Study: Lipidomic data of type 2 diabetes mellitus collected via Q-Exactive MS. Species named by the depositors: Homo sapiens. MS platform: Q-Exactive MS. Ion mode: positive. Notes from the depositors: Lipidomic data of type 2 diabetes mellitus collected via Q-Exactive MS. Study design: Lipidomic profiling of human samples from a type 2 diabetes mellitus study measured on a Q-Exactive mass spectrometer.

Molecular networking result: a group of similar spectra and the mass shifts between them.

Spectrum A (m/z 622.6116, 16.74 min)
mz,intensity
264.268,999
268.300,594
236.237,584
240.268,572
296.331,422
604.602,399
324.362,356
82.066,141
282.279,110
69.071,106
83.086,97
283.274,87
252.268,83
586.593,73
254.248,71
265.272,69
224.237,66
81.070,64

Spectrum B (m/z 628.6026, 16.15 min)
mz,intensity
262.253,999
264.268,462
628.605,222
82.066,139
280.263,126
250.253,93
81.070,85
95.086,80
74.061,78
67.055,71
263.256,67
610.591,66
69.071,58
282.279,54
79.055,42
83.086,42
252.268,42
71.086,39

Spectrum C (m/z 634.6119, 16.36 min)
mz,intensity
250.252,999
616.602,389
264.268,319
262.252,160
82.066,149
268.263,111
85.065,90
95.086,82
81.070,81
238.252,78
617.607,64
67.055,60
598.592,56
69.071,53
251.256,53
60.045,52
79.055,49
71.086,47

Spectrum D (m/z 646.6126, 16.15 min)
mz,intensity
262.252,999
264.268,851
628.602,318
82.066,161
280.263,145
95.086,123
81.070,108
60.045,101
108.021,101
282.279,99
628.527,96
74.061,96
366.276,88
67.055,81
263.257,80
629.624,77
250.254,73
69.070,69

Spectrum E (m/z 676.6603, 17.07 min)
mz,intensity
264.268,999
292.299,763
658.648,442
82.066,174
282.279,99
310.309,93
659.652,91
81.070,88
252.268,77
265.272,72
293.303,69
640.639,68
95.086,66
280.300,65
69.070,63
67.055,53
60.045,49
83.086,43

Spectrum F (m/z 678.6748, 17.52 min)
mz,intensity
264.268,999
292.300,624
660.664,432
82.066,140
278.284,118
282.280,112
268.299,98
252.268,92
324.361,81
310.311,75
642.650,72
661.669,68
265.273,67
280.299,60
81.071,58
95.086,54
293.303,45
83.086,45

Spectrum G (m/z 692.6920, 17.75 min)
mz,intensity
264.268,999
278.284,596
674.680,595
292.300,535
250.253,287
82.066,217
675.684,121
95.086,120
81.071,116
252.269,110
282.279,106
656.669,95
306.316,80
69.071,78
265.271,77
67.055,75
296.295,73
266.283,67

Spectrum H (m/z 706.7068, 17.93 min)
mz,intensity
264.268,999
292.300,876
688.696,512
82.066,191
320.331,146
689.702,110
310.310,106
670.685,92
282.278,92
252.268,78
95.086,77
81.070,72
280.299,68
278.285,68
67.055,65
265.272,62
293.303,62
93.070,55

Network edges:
H = E +C2H6 (30.047)
F = E +H2 (2.015)
E = C +C3H6 (42.048)
E = D +C2H6 (30.048)
H = G +CH2 (14.015)
F = A +C4H8 (56.063)
D = B +H2O (18.010)

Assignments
E: Fragment formulas: 282.279 C18H36NO+, 82.066 C5H8N+. ceramide; Cer 44:2;O2; C44H85NO3; [M+H]+. Only the total of carbons and double bonds is known.
H: Main product ions: 95.086 C7H11+, 82.066 C5H8N+. Lipid: Cer 46:1;O2 (C46H91NO3, [M+H]+). Only the total of carbons and double bonds is known.
F: Cer 44:1;O2, C44H87NO3, [M+H]+; ceramide by its class-specific fragments. Only the total of carbons and double bonds is known.
C: ceramide; Cer 41:2;O2; C41H79NO3; [M+H]+.
D: ceramide; Cer 42:3;O2; C42H79NO3; [M+H]+. Sum composition; the individual chains are not resolved.
G: Assigned ions: 306.316 C21H40N+, 282.279 C18H36NO+, 252.269 C17H34N+, 95.086 C7H11+, 82.066 C5H8N+, 81.071 C6H9+. Cer 45:1;O2, C45H89NO3, [M+H]+; ceramide by its class-specific fragments. Only the total of carbons and double bonds is known.
A: Cer 40:1;O2, C40H79NO3, [M+H]+; ceramide by its class-specific fragments. Sum composition; the individual chains are not resolved.
B: Assigned ions: 95.086 C7H11+, 82.066 C5H8N+, 81.070 C6H9+. Lipid: Cer 42:3;O2 (C42H79NO3, [M+H-H2O]+).
